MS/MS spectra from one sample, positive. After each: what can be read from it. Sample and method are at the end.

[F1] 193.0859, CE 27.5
strong (>30%): 105.0703 [C8H9+ (loss of C3H4O3)] 133.0648 [C9H9O+ (loss of C2H4O2)] 161.0597 [C10H9O2+ (loss of CH4O)] 165.0911 [C10H13O2+ (loss of CO)] 193.0859 [precursor]
medium (5-30%): 79.0549 [C6H7+ (loss of C5H6O3)] 91.0548 [C7H7+ (loss of C4H6O3)] 103.0546 [C8H7+ (loss of C3H6O3)] 109.0653 [C7H9O+ (loss of C4H4O2)] 115.0545 [C9H7+ (loss of C2H6O3)] 131.0492 [C9H7O+ (loss of C2H6O2)] 143.0493 [C10H7O+ (loss of CH6O2)] 149.0597 [C9H9O2+ (loss of C2H4O)] 150.0676 [C9H10O2+•] 160.0519 175.0754 [C11H11O2+ (loss of H2O)]
The ion is C11H13O3+.

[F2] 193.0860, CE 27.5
strong (>30%): 105.0702 [C8H9+ (loss of C3H4O3)] 133.0648 [C9H9O+ (loss of C2H4O2)] 161.0596 [C10H9O2+ (loss of CH4O)]
medium (5-30%): 79.0549 [C6H7+ (loss of C5H6O3)] 103.0547 [C8H7+ (loss of C3H6O3)] 137.0596 [C8H9O2+ (loss of C3H4O)] 165.0910 [C10H13O2+ (loss of CO)] 193.0858 [precursor]
weak (<5%): 115.0544 [C9H7+ (loss of C2H6O3)]
The ion is C11H13O3+. Likely class: Phenols.

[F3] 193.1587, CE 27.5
strong (>30%): 67.0550 [C5H7+ (loss of C8H14O)] 81.0705 [C6H9+ (loss of C7H12O)] 95.0860 [C7H11+ (loss of C6H10O)] 105.0702 [C8H9+ (loss of C5H12O)] 107.0859 [C8H11+ (loss of C5H10O)] 109.1015 [C8H13+ (loss of C5H8O)] 119.0857 [C9H11+ (loss of C4H10O)] 121.1014 [C9H13+ (loss of C4H8O)] 123.0806 [C8H11O+ (loss of C5H10)] 133.1012 [C10H13+ (loss of C3H8O)] 135.1169 [C10H15+ (loss of C3H6O)] 137.0961 [C9H13O+ (loss of C4H8)] 175.1481 [C13H19+ (loss of H2O)] 193.1587 [precursor]
medium (5-30%): 55.0551 [C4H7+ (loss of C9H14O)] 69.0343 [C4H5O+ (loss of C9H16)] 69.0707 [C5H9+ (loss of C8H12O)] 79.0549 [C6H7+ (loss of C7H14O)] 83.0498 [C5H7O+ (loss of C8H14)] 83.0862 [C6H11+ (loss of C7H10O)] 91.0548 [C7H7+ (loss of C6H14O)] 93.0704 [C7H9+ (loss of C6H12O)] 109.0652 [C7H9O+ (loss of C6H12)] 111.0810 [C7H11O+ (loss of C6H10)] 123.1169 [C9H15+ (loss of C4H6O)] 133.0650 149.1324 [C11H17+ (loss of C2H4O)] 161.0598
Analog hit: 12-Hydroxy lauric acid | O=C(O)CCCCCCCCCCCO | [M+H-2H2O]+ | delta +12.0000 | +C. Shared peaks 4, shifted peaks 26. That gives C13H21O+. Treat the relationship as a lead only.

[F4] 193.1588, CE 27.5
strong (>30%): 105.0702 [C8H9+ (loss of C5H12O)] 119.0857 [C9H11+ (loss of C4H10O)] 133.1012 [C10H13+ (loss of C3H8O)] 175.1481 [C13H19+ (loss of H2O)]
medium (5-30%): 55.0551 [C4H7+ (loss of C9H14O)] 67.0550 [C5H7+ (loss of C8H14O)] 69.0707 [C5H9+ (loss of C8H12O)] 79.0549 [C6H7+ (loss of C7H14O)] 81.0340 [C5H5O+ (loss of C8H16)] 81.0706 [C6H9+ (loss of C7H12O)] 91.0549 [C7H7+ (loss of C6H14O)] 93.0703 [C7H9+ (loss of C6H12O)] 95.0860 [C7H11+ (loss of C6H10O)] 107.0859 [C8H11+ (loss of C5H10O)] 109.1015 [C8H13+ (loss of C5H8O)] 115.0542 133.0648 135.1169 [C10H15+ (loss of C3H6O)] 137.0960 [C9H13O+ (loss of C4H8)] 147.1168 [C11H15+ (loss of C2H6O)] 149.1324 [C11H17+ (loss of C2H4O)] 161.0596 193.1590 [precursor]
weak (<5%): 57.0706 [C4H9+ (loss of C9H12O)] 95.0495 [C6H7O+ (loss of C7H14)] 121.1014 [C9H13+ (loss of C4H8O)] 145.1009 [C11H13+ (loss of C2H8O)] 160.1246
The ion is C13H21O+.

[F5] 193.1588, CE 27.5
strong (>30%): 105.0702 [C8H9+ (loss of C5H12O)] 119.0857 [C9H11+ (loss of C4H10O)] 133.1012 [C10H13+ (loss of C3H8O)] 175.1481 [C13H19+ (loss of H2O)]
medium (5-30%): 55.0551 [C4H7+ (loss of C9H14O)] 67.0550 [C5H7+ (loss of C8H14O)] 69.0707 [C5H9+ (loss of C8H12O)] 79.0549 [C6H7+ (loss of C7H14O)] 81.0340 [C5H5O+ (loss of C8H16)] 81.0706 [C6H9+ (loss of C7H12O)] 91.0549 [C7H7+ (loss of C6H14O)] 93.0703 [C7H9+ (loss of C6H12O)] 95.0860 [C7H11+ (loss of C6H10O)] 107.0859 [C8H11+ (loss of C5H10O)] 109.1015 [C8H13+ (loss of C5H8O)] 115.0542 133.0648 135.1169 [C10H15+ (loss of C3H6O)] 137.0960 [C9H13O+ (loss of C4H8)] 147.1168 [C11H15+ (loss of C2H6O)] 149.1324 [C11H17+ (loss of C2H4O)] 161.0596 193.1590 [precursor]
weak (<5%): 57.0706 [C4H9+ (loss of C9H12O)] 95.0495 [C6H7O+ (loss of C7H14)] 121.1014 [C9H13+ (loss of C4H8O)] 145.1009 [C11H13+ (loss of C2H8O)] 160.1246
The ion is C13H21O+.

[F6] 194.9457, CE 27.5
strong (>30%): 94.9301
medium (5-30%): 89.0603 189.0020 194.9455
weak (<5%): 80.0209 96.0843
No annotation.

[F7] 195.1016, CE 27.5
strong (>30%): 154.0624 [C8H10O3+•]
medium (5-30%): 65.0394 [C5H5+ (loss of C6H10O3)] 79.0549 [C6H7+ (loss of C5H8O3)] 91.0548 [C7H7+ (loss of C4H8O3)] 93.0340 [C6H5O+ (loss of C5H10O2)] 103.0546 [C8H7+ (loss of C3H8O3)] 105.0703 [C8H9+ (loss of C3H6O3)] 107.0495 [C7H7O+ (loss of C4H8O2)] 111.0445 [C6H7O2+ (loss of C5H8O)] 135.0805 [C9H11O+ (loss of C2H4O2)] 139.0389 [C7H7O3+ (loss of C4H8)] 153.0910 [C9H13O2+ (loss of C2H2O)] 163.0753 [C10H11O2+ (loss of CH4O)] 195.1012 [precursor]
weak (<5%): 131.0494 [C9H7O+ (loss of C2H8O2)]
C11H15O3+; most likely C11H14O3 as [M+H]+. No structure assigned.
Possible structures for C11H14O3 [M+H]+ (probability): Methoxyeugenol, C=CCc1cc(OC)c(O)c(OC)c1 (49%) | none of these (51%)

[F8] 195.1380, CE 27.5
strong (>30%): 67.0550 [C5H7+ (loss of C7H12O2)] 79.0549 [C6H7+ (loss of C6H12O2)] 81.0705 [C6H9+ (loss of C6H10O2)] 93.0704 [C7H9+ (loss of C5H10O2)] 95.0860 [C7H11+ (loss of C5H8O2)] 135.1169 [C10H15+ (loss of C2H4O2)]
medium (5-30%): 55.0551 [C4H7+ (loss of C8H12O2)] 69.0707 [C5H9+ (loss of C7H10O2)] 71.0498 [C4H7O+ (loss of C8H12O)] 81.0341 [C5H5O+ (loss of C7H14O)] 83.0498 [C5H7O+ (loss of C7H12O)] 83.0862 [C6H11+ (loss of C6H8O2)] 91.0548 [C7H7+ (loss of C5H12O2)] 97.0653 [C6H9O+ (loss of C6H10O)] 105.0705 [C8H9+ (loss of C4H10O2)] 107.0860 [C8H11+ (loss of C4H8O2)] 117.0703 [C9H9+ (loss of C3H10O2)] 121.1013 [C9H13+ (loss of C3H6O2)] 131.0855 [C10H11+ (loss of C2H8O2)] 133.1012 [C10H13+ (loss of C2H6O2)] 149.1325 [C11H17+ (loss of CH2O2)] 159.1168 [C12H15+ (loss of 2 H2O)] 177.1273 [C12H17O+ (loss of H2O)] 195.1381 [precursor]
weak (<5%): 85.0653 [C5H9O+ (loss of C7H10O)] 95.0497 [C6H7O+ (loss of C6H12O)] 135.0808 [C9H11O+ (loss of C3H8O)]
The ion is C12H19O2+.

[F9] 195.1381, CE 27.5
strong (>30%): 67.0550 [C5H7+ (loss of C7H12O2)] 79.0549 [C6H7+ (loss of C6H12O2)] 81.0705 [C6H9+ (loss of C6H10O2)] 93.0704 [C7H9+ (loss of C5H10O2)] 95.0860 [C7H11+ (loss of C5H8O2)] 135.1169 [C10H15+ (loss of C2H4O2)]
medium (5-30%): 55.0551 [C4H7+ (loss of C8H12O2)] 69.0707 [C5H9+ (loss of C7H10O2)] 71.0499 [C4H7O+ (loss of C8H12O)] 81.0341 [C5H5O+ (loss of C7H14O)] 83.0498 [C5H7O+ (loss of C7H12O)] 83.0861 [C6H11+ (loss of C6H8O2)] 91.0548 [C7H7+ (loss of C5H12O2)] 95.0496 [C6H7O+ (loss of C6H12O)] 97.0653 [C6H9O+ (loss of C6H10O)] 105.0703 [C8H9+ (loss of C4H10O2)] 107.0859 [C8H11+ (loss of C4H8O2)] 117.0702 [C9H9+ (loss of C3H10O2)] 121.1013 [C9H13+ (loss of C3H6O2)] 131.0857 [C10H11+ (loss of C2H8O2)] 133.1013 [C10H13+ (loss of C2H6O2)] 149.1324 [C11H17+ (loss of CH2O2)] 159.1170 [C12H15+ (loss of 2 H2O)] 177.1274 [C12H17O+ (loss of H2O)] 195.1382 [precursor]
weak (<5%): 121.0653 [C8H9O+ (loss of C4H10O)] 135.0805 [C9H11O+ (loss of C3H8O)]
The ion is C12H19O2+.

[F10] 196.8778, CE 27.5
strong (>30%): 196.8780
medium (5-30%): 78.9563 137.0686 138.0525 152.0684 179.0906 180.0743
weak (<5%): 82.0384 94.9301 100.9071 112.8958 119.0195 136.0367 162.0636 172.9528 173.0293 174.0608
No confident match or formula.

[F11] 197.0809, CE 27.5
strong (>30%): 181.0494 [C9H9O4+ (loss of CH4)] 182.0573 [C9H10O4+•] 197.0807 [precursor]
medium (5-30%): 111.0444 [C6H7O2+ (loss of C4H6O2)] 139.0388 [C7H7O3+ (loss of C3H6O)] 167.0339 [C8H7O4+ (loss of C2H6)]
weak (<5%): 93.0340 109.0651 [C7H9O+ (loss of C3H4O3)]
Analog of O-Dimethoxybenzene (COc1ccccc1OC); mass difference +58.0055, +C2H2O2. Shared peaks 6, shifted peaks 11. So [M+H]+ of C10H12O4. The scaffold is a hypothesis.

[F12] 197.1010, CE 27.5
strong (>30%): 137.0685 [C5H10N2NaO+ (loss of CH4N2O)] 138.0526 [C5H9NNaO2+ (loss of CH5N3)] 179.0903 [C6H12N4NaO+ (loss of H2O)] 180.0743 [C6H11N3NaO2+ (loss of NH3)]
medium (5-30%): 69.9608 162.0636 174.0616 197.1010 [precursor]
weak (<5%): 82.0382
Arginine, C6H14N4O2, [M+Na]+, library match (level 2). SMILES N=C(N)NCCCC(N)C(=O)O. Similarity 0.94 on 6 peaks.

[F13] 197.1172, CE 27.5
strong (>30%): 105.0703 [C8H9+ (loss of C3H8O3)] 107.0859 [C8H11+ (loss of C3H6O3)] 133.1012 [C10H13+ (loss of CH2O2 + H2O)] 135.1169 [C10H15+ (loss of CH2O3)] 161.0961 [C11H13O+ (loss of 2 H2O)] 179.1067 [C11H15O2+ (loss of H2O)] 197.1172 [precursor]
medium (5-30%): 55.0551 67.0549 70.9586 79.0549 [C6H7+ (loss of C5H10O3)] 81.0706 [C6H9+ (loss of C5H8O3)] 91.0548 [C7H7+ (loss of C4H10O3)] 93.0704 [C7H9+ (loss of C4H8O3)] 95.0498 [C6H7O+ (loss of C5H10O2)] 109.0652 [C7H9O+ (loss of C4H8O2)] 109.1014 [C8H13+ (loss of C3H4O3)] 111.9848 119.0859 [C9H11+ (loss of C2H6O3)] 121.0651 [C8H9O+ (loss of C3H8O2)] 123.0443 [C7H7O2+ (loss of C4H10O)] 132.9584 137.0967 [C9H13O+ (loss of C2H4O2)] 150.9688 151.1120 [C10H15O+ (loss of CH2O2)] 155.9743 173.9849
weak (<5%): 69.0708
[M+H]+ of Loliolide (C11H16O3); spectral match. CC1(C)CC(O)CC2(C)OC(=O)C=C12 No standard was run, so an isomer is possible. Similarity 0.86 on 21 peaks.

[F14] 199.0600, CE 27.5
strong (>30%): 140.0467 [C7H8O3+•]
medium (5-30%): 95.0496 [C6H7O+ (loss of C3H4O4)] 123.0442 [C7H7O2+ (loss of C2H4O3)] 125.0234 [C6H5O3+ (loss of C3H6O2)] 155.0702 [C8H11O3+ (loss of CO2)]
weak (<5%): 105.0452 181.0495 [C9H9O4+ (loss of H2O)]
Level 2: Syringic acid | C9H10O5 | [M+H]+ | c1(O)c(OC)cc(C(=O)O)cc1OC Isomers are not excluded. Compound class: Benzene and substituted derivatives.

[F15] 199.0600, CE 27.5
strong (>30%): 140.0467 [C7H8O3+•]
medium (5-30%): 95.0496 [C6H7O+ (loss of C3H4O4)] 123.0442 [C7H7O2+ (loss of C2H4O3)] 125.0234 [C6H5O3+ (loss of C3H6O2)] 155.0702 [C8H11O3+ (loss of CO2)]
weak (<5%): 105.0452 181.0495 [C9H9O4+ (loss of H2O)]
Neutral formula C9H10O5 ([M+H]+); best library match Syringic acid, SMILES COc1cc(C(=O)O)cc(OC)c1O. (Benzene and substituted derivatives).

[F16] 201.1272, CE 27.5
strong (>30%): 131.0856 [C10H11+ (loss of C4H6O)] 173.1325 [C13H17+ (loss of CO)] 201.1273 [precursor]
medium (5-30%): 67.0550 [C5H7+ (loss of C9H10O)] 69.0342 [C4H5O+ (loss of C10H12)] 91.0547 [C7H7+ (loss of C7H10O)] 105.0702 [C8H9+ (loss of C6H8O)] 117.0701 [C9H9+ (loss of C5H8O)] 119.0857 [C9H11+ (loss of C5H6O)] 129.0699 [C10H9+ (loss of C4H8O)] 141.0697 [C11H9+ (loss of C3H8O)] 142.0777 [C11H10+•] 143.0856 [C11H11+ (loss of C3H6O)] 144.0932 [C11H12+•] 145.0647 [C10H9O+ (loss of C4H8)] 145.1012 [C11H13+ (loss of C3H4O)] 155.0854 [C12H11+ (loss of C2H6O)] 157.1012 [C12H13+ (loss of C2H4O)] 158.1090 [C12H14+•] 159.0805 [C11H11O+ (loss of C3H6)] 159.1168 [C12H15+ (loss of C2H2O)] 168.0934 [C13H12+•] 171.1168 [C13H15+ (loss of CH2O)] 183.1167 [C14H15+ (loss of H2O)]
weak (<5%): 79.0549 [C6H7+ (loss of C8H10O)] 115.0544 [C9H7+ (loss of C5H10O)] 173.0963 [C12H13O+ (loss of C2H4)] 186.1039 [C13H14O+•]
The ion is C14H17O+.

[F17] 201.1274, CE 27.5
strong (>30%): 131.0856 [C10H11+ (loss of C4H6O)] 173.1325 [C13H17+ (loss of CO)] 201.1273 [precursor]
medium (5-30%): 67.0549 [C5H7+ (loss of C9H10O)] 69.0342 [C4H5O+ (loss of C10H12)] 91.0547 [C7H7+ (loss of C7H10O)] 105.0702 [C8H9+ (loss of C6H8O)] 117.0701 [C9H9+ (loss of C5H8O)] 118.9678 119.0859 [C9H11+ (loss of C5H6O)] 129.0699 [C10H9+ (loss of C4H8O)] 131.0488 [C9H7O+ (loss of C5H10)] 141.0698 [C11H9+ (loss of C3H8O)] 142.0777 [C11H10+•] 143.0855 [C11H11+ (loss of C3H6O)] 145.0646 [C10H9O+ (loss of C4H8)] 145.1012 [C11H13+ (loss of C3H4O)] 155.0855 [C12H11+ (loss of C2H6O)] 156.0934 [C12H12+•] 157.1012 [C12H13+ (loss of C2H4O)] 158.1089 [C12H14+•] 159.0805 [C11H11O+ (loss of C3H6)] 159.1170 [C12H15+ (loss of C2H2O)] 168.0935 [C13H12+•] 171.1167 [C13H15+ (loss of CH2O)] 183.1168 [C14H15+ (loss of H2O)] 186.1043 [C13H14O+•]
weak (<5%): 153.0700 [C12H9+ (loss of C2H8O)]
The ion is C14H17O+.

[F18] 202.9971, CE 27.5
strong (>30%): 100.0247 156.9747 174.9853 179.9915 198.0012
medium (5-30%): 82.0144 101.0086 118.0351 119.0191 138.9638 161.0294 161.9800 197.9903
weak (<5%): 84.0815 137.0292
Unknown.

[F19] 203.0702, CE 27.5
strong (>30%): 128.0621 [C10H8+•] 129.0700 [C10H9+ (loss of C2H2O3)] 157.0648 [C11H9O+ (loss of CH2O2)] 175.0754 [C11H11O2+ (loss of CO)] 185.0597 [C12H9O2+ (loss of H2O)] 203.0701 [precursor]
medium (5-30%): 55.0187 [C3H3O+ (loss of C9H8O2)] 91.0547 [C7H7+ (loss of C5H4O3)] 105.0702 [C8H9+ (loss of C4H2O3)] 119.0860 [C9H11+ (loss of C3O3)] 133.0650 [C9H9O+ (loss of C3H2O2)] 139.0544 [C11H7+ (loss of CH2O2 + H2O)] 145.0646 [C10H9O+ (loss of C2H2O2)] 147.0441 [C9H7O2+ (loss of C3H4O)] 147.0804 [C10H11O+ (loss of C2O2)] 155.0605 160.0518 161.0596 [C10H9O2+ (loss of C2H2O)] 174.0675
weak (<5%): 71.0135 [C3H3O2+ (loss of C9H8O)] 107.0495 [C7H7O+ (loss of C5H4O2)] 115.0545 [C9H7+ (loss of C3H4O3)] 117.0701 [C9H9+ (loss of C3H2O3)] 131.0493 [C9H7O+ (loss of C3H4O2)] 167.0493 [C12H7O+ (loss of 2 H2O)]
The ion is C12H11O3+.

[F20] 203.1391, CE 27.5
strong (>30%): 86.0970 [C5H12N+ (loss of C4H7NO3)]
medium (5-30%): 70.0658 [C4H8N+ (loss of C5H11NO3)]
C9H19N2O3+; most likely C9H18N2O3 as [M+H]+. No structure assigned. Likely class: Carboxylic acids and derivatives.
Possible structures for C9H18N2O3 [M+H]+ (probability): Ala-Ile, CCC(C)C(NC(=O)C(C)N)C(=O)O (23%) | Ala-Leu, CC(C)CC(NC(=O)C(C)N)C(=O)O (4%) | none of these (73%)

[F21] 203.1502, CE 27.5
strong (>30%): 70.0659 [C4H8N+ (loss of C4H11N3O2)] 88.0875 [C3H10N3+ (loss of C5H9NO2)] 116.0708 [C5H10NO2+ (loss of C3H9N3)] 203.1505 [precursor]
medium (5-30%): 71.0611 [C3H7N2+ (loss of C5H12N2O2)] 72.0815 [C4H10N+ (loss of C4H9N3O2)] 84.0814 [C5H10N+ (loss of C3H9N3O2)] 86.0970 [C5H12N+ (loss of C3H7N3O2)] 100.0762 [C5H10NO+ (loss of C3H9N3O)] 115.0867 [C5H11N2O+ (loss of C3H8N2O)] 119.0193 156.9746 158.1288 [C7H16N3O+ (loss of CH3NO)] 161.0294 172.1073 [C7H14N3O2+ (loss of CH5N)] 174.9853 179.9906 198.0013
weak (<5%): 57.0343 [C3H5O+ (loss of C5H14N4O)] 59.0499 [C3H7O+ (loss of C5H12N4O)] 114.0555 [C5H8NO2+ (loss of C3H11N3)] 142.0976 [C6H12N3O+ (loss of C2H7NO)] 158.0928 [C6H12N3O2+ (loss of C2H7N)]
C8H19N4O2+; most likely C8H18N4O2 as [M+H]+. No structure assigned. Likely class: Carboxylic acids and derivatives.
Possible structures for C8H18N4O2 [M+H]+ (probability): Symmetric dimethylarginine, CN=C(NC)NCCCC(N)C(=O)O (21%) | none of these (79%)

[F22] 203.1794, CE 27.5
strong (>30%): 81.0705 [C6H9+ (loss of C9H14)] 95.0859 [C7H11+ (loss of C8H12)] 105.0702 [C8H9+ (loss of C7H14)] 107.0858 [C8H11+ (loss of C7H12)] 109.1014 [C8H13+ (loss of C7H10)] 119.0857 [C9H11+ (loss of C6H12)] 133.1011 [C10H13+ (loss of C5H10)] 147.1167 [C11H15+ (loss of C4H8)] 203.1793 [precursor]
medium (5-30%): 55.0550 [C4H7+ (loss of C11H16)] 67.0550 [C5H7+ (loss of C10H16)] 69.0706 [C5H9+ (loss of C10H14)] 79.0548 [C6H7+ (loss of C9H16)] 91.0547 [C7H7+ (loss of C8H16)] 93.0703 [C7H9+ (loss of C8H14)] 121.1013 [C9H13+ (loss of C6H10)] 123.1170 [C9H15+ (loss of C6H8)] 145.1012 [C11H13+ (loss of C4H10)] 161.0961 161.1324 [C12H17+ (loss of C3H6)] 175.1478 [C13H19+ (loss of C2H4)]
weak (<5%): 83.0862 [C6H11+ (loss of C9H12)] 95.0496 131.0855 [C10H11+ (loss of C5H12)] 135.1168 [C10H15+ (loss of C5H8)] 159.1171 [C12H15+ (loss of C3H8)]
The ion is C15H23+.

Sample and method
Organism listed for the study: Scutellaria barbata
Acquired on: Q Exactive
Study: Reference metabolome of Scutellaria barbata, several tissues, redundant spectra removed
